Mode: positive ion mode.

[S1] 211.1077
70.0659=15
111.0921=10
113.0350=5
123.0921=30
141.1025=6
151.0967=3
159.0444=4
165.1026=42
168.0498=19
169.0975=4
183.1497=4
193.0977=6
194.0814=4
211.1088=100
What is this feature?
Ion formula C10H15N2O3+; adduct and structure open. Confidence 1.00. Observed at 7.0 min.
Peak formulas, by exact mass: m/z 211.1088 C10H15N2O3+ (precursor); m/z 194.0814 C10H12NO3+ loss of NH3; m/z 193.0977 C10H13N2O2+ loss of H2O; m/z 169.0975 C8H13N2O2+ loss of C2H2O; m/z 165.1026 C9H13N2O+ loss of CH2O2; m/z 141.1025 C7H13N2O+ loss of C3H2O2; m/z 123.0921 C7H11N2+ loss of C3H4O3; m/z 113.0350 C4H5N2O2+ loss of C6H10O; m/z 111.0921 C6H11N2+ loss of C4H4O3; m/z 70.0659 C4H8N+ loss of C6H7NO3

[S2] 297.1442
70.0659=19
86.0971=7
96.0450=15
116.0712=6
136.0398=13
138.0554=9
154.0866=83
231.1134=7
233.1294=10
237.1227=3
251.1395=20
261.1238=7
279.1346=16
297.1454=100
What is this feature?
C14H21N2O5+; most likely C14H20N2O5 as [M+H]+. No structure assigned. Confidence 0.72. Observed at 7.0 min.
Peak formulas, by exact mass: m/z 297.1454 C14H21N2O5+ (precursor); m/z 279.1346 C14H19N2O4+ loss of H2O; m/z 261.1238 C14H17N2O3+ loss of 2 H2O; m/z 251.1395 C13H19N2O3+ loss of CH2O2; m/z 233.1294 C13H17N2O2+ loss of CH2O2 + H2O; m/z 231.1134 C13H15N2O2+ loss of CH6O3; m/z 154.0866 C8H12NO2+ loss of C6H9NO3; m/z 138.0554 C7H8NO2+ loss of C7H13NO3; m/z 136.0398 C7H6NO2+ loss of C7H15NO3; m/z 116.0712 C5H10NO2+ loss of C9H11NO3; m/z 96.0450 C5H6NO+; m/z 86.0971 C5H12N+; m/z 70.0659 C4H8N+

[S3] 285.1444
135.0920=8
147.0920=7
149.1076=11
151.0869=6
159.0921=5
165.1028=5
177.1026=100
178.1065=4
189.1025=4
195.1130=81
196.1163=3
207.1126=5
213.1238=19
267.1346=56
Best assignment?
C13H21N2O5+; most likely C13H20N2O5 as [M+H]+. No structure assigned. Confidence 0.98. Observed at 7.0 min.
Peak formulas, by exact mass: m/z 267.1346 C13H19N2O4+ loss of H2O; m/z 213.1238 C10H17N2O3+ loss of C3H4O2; m/z 195.1130 C10H15N2O2+ loss of C3H6O3; m/z 177.1026 C10H13N2O+ loss of C3H8O4; m/z 165.1028 C9H13N2O+ loss of C4H8O4; m/z 159.0921 C10H11N2+ loss of C3H10O5; m/z 151.0869 C8H11N2O+ loss of C5H10O4; m/z 149.1076 C9H13N2+ loss of C4H8O5; m/z 147.0920 C9H11N2+ loss of C4H10O5; m/z 135.0920 C8H11N2+ loss of C5H10O5

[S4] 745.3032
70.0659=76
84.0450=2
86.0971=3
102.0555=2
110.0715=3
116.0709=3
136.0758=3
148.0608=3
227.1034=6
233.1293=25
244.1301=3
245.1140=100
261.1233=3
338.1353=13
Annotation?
No confident match or formula. Observed at 7.1 min.

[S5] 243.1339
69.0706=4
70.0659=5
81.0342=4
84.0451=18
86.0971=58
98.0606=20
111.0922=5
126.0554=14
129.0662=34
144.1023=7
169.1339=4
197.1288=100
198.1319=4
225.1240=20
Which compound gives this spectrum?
Ion formula C11H19N2O4+; adduct and structure open. Likely class: Carboxylic acids and derivatives. May be an in-source fragment. Confidence 1.00. Observed at 7.1 min.
Peak formulas, by exact mass: m/z 225.1240 C11H17N2O3+ loss of H2O; m/z 197.1288 C10H17N2O2+ loss of CH2O2; m/z 169.1339 C9H17N2O+ loss of C2H2O3; m/z 144.1023 C7H14NO2+ loss of C4H5NO2; m/z 129.0662 C5H9N2O2+ loss of C6H10O2; m/z 126.0554 C6H8NO2+ loss of C5H11NO2; m/z 111.0922 C6H11N2+ loss of C5H8O4; m/z 98.0606 C5H8NO+ loss of C6H11NO3; m/z 86.0971 C5H12N+ loss of C6H7NO4; m/z 84.0451 C4H6NO+ loss of C7H13NO3; m/z 81.0342 C5H5O+ loss of C6H14N2O3; m/z 70.0659 C4H8N+ loss of C7H11NO4; m/z 69.0706 C5H9+ loss of C6H10N2O4

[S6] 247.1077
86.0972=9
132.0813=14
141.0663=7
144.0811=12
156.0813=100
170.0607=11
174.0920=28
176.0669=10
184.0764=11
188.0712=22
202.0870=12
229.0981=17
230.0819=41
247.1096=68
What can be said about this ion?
Ion formula C13H15N2O3+; adduct and structure open. Confidence 1.00. Observed at 7.1 min.
Peak formulas, by exact mass: m/z 247.1096 C13H15N2O3+ (precursor); m/z 230.0819 C13H12NO3+ loss of NH3; m/z 229.0981 C13H13N2O2+ loss of H2O; m/z 202.0870 C12H12NO2+ loss of CH3NO; m/z 188.0712 C11H10NO2+ loss of C2H5NO; m/z 184.0764 C12H10NO+ loss of CH5NO2; m/z 174.0920 C11H12NO+ loss of C2H3NO2; m/z 170.0607 C11H8NO+ loss of C2H7NO2; m/z 156.0813 C11H10N+ loss of C2H5NO3; m/z 144.0811 C10H10N+ loss of C3H5NO3; m/z 141.0663 C6H9N2O2+ loss of C7H6O; m/z 132.0813 C9H10N+ loss of C4H5NO3

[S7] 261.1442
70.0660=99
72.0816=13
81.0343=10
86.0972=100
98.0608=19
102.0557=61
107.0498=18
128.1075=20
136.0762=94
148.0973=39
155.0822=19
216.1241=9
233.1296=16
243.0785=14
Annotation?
Ion formula C11H21N2O5+; adduct and structure open. Likely class: Carboxylic acids and derivatives. May be an in-source fragment. Confidence 1.00. Observed at 7.1 min.
Peak formulas, by exact mass: m/z 216.1241 C10H18NO4+ loss of CH3NO; m/z 155.0822 C7H11N2O2+ loss of C4H10O3; m/z 148.0973 C6H14NO3+ loss of C5H7NO2; m/z 136.0762 C8H10NO+ loss of C3H11NO4; m/z 128.1075 C7H14NO+ loss of C4H7NO4; m/z 107.0498 C7H7O+ loss of C4H14N2O4; m/z 102.0557 C4H8NO2+ loss of C7H13NO3; m/z 98.0608 C5H8NO+ loss of C6H13NO4; m/z 86.0972 C5H12N+ loss of C6H9NO5; m/z 81.0343 C5H5O+ loss of C6H16N2O4; m/z 72.0816 C4H10N+ loss of C7H11NO5; m/z 70.0660 C4H8N+ loss of C7H13NO5

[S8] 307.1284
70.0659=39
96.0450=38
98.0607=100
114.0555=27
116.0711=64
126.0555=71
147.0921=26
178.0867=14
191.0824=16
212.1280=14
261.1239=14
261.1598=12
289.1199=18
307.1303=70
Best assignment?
C15H19N2O5+; most likely C15H18N2O5 as [M+H]+. No structure assigned. Confidence 0.86. Observed at 7.1 min.
Peak formulas, by exact mass: m/z 307.1303 C15H19N2O5+ (precursor); m/z 289.1199 C15H17N2O4+ loss of H2O; m/z 261.1239 C14H17N2O3+ loss of CH2O2; m/z 191.0824 C10H11N2O2+ loss of C5H8O3; m/z 178.0867 C10H12NO2+ loss of C5H7NO3; m/z 147.0921 C9H11N2+ loss of C6H8O5; m/z 126.0555 C6H8NO2+ loss of C9H11NO3; m/z 116.0711 C5H10NO2+ loss of C10H9NO3; m/z 114.0555 C5H8NO2+ loss of C10H11NO3; m/z 98.0607 C5H8NO+; m/z 96.0450 C5H6NO+; m/z 70.0659 C4H8N+

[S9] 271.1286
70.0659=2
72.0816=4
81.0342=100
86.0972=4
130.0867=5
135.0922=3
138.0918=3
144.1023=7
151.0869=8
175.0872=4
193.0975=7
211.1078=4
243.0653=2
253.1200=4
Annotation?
C12H19N2O5+; most likely C12H18N2O5 as [M+H]+. No structure assigned. Confidence 0.83. Observed at 7.1 min.
Peak formulas, by exact mass: m/z 193.0975 C10H13N2O2+ loss of C2H6O3; m/z 151.0869 C8H11N2O+ loss of C4H8O4; m/z 144.1023 C7H14NO2+ loss of C5H5NO3; m/z 130.0867 C6H12NO2+ loss of C6H7NO3; m/z 81.0342 C5H5O+ loss of C7H14N2O4; m/z 72.0816 C4H10N+ loss of C8H9NO5

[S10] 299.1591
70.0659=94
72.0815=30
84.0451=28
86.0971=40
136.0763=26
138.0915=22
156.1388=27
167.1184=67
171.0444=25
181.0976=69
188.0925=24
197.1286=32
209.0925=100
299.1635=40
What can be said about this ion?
Ion formula C14H23N2O5+; adduct and structure open. May be an in-source fragment. Confidence 0.95. Observed at 7.1 min.
Peak formulas, by exact mass: m/z 299.1635 C14H23N2O5+ (precursor); m/z 209.0925 C10H13N2O3+ loss of C4H10O2; m/z 197.1286 C10H17N2O2+ loss of C4H6O3; m/z 188.0925 C8H14NO4+ loss of C6H9NO; m/z 181.0976 C9H13N2O2+ loss of C5H10O3; m/z 171.0444 C11H7O2+ loss of C3H16N2O3; m/z 167.1184 C9H15N2O+ loss of C5H8O4; m/z 156.1388 C9H18NO+ loss of C5H5NO4; m/z 138.0915 C8H12NO+ loss of C6H11NO4; m/z 136.0763 C8H10NO+ loss of C6H13NO4; m/z 86.0971 C5H12N+; m/z 84.0451 C4H6NO+; m/z 72.0815 C4H10N+; m/z 70.0659 C4H8N+

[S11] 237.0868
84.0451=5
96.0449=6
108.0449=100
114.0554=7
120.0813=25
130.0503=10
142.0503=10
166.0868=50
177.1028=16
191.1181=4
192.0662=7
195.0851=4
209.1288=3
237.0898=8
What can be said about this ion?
Ion formula C11H13N2O4+; adduct and structure open. Likely class: Carboxylic acids and derivatives. Confidence 0.99. Observed at 7.1 min.
Peak formulas, by exact mass: m/z 237.0898 C11H13N2O4+ (precursor); m/z 192.0662 C10H10NO3+ loss of CH3NO; m/z 166.0868 C9H12NO2+ loss of C2HNO2; m/z 142.0503 C6H8NO3+ loss of C5H5NO; m/z 130.0503 C5H8NO3+ loss of C6H5NO; m/z 120.0813 C8H10N+ loss of C3H3NO4; m/z 114.0554 C5H8NO2+ loss of C6H5NO2; m/z 108.0449 C6H6NO+ loss of C5H7NO3; m/z 96.0449 C5H6NO+ loss of C6H7NO3; m/z 84.0451 C4H6NO+ loss of C7H7NO3

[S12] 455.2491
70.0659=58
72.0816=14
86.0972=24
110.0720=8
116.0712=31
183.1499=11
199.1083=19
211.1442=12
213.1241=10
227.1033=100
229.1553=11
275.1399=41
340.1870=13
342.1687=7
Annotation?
C21H35N4O7+; most likely C21H34N4O7 as [M+H]+. No structure assigned. Likely class: Polypeptides. Confidence 0.99. Observed at 7.0 min.
Peak formulas, by exact mass: m/z 275.1399 C15H19N2O3+ loss of C6H16N2O4; m/z 229.1553 C11H21N2O3+; m/z 227.1033 C10H15N2O4+; m/z 213.1241 C10H17N2O3+; m/z 211.1442 C11H19N2O2+; m/z 199.1083 C9H15N2O3+; m/z 183.1499 C10H19N2O+; m/z 116.0712 C5H10NO2+; m/z 110.0720 C5H8N3+; m/z 86.0972 C5H12N+; m/z 72.0816 C4H10N+; m/z 70.0659 C4H8N+

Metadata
Source given for the study: cereal vinegar sediment (food)
MS platform: Q Exactive HF-X
Study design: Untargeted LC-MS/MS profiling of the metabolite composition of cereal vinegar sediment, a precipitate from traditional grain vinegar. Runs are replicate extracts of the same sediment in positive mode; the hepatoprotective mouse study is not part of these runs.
Material: cereal vinegar sediment
Extract: 80% methanol
Method: positive mode, HSS T3, Q Exactive HF-X
Dataset: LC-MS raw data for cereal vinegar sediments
Tags: cereal vinegar sediment, LC-MS
MassIVE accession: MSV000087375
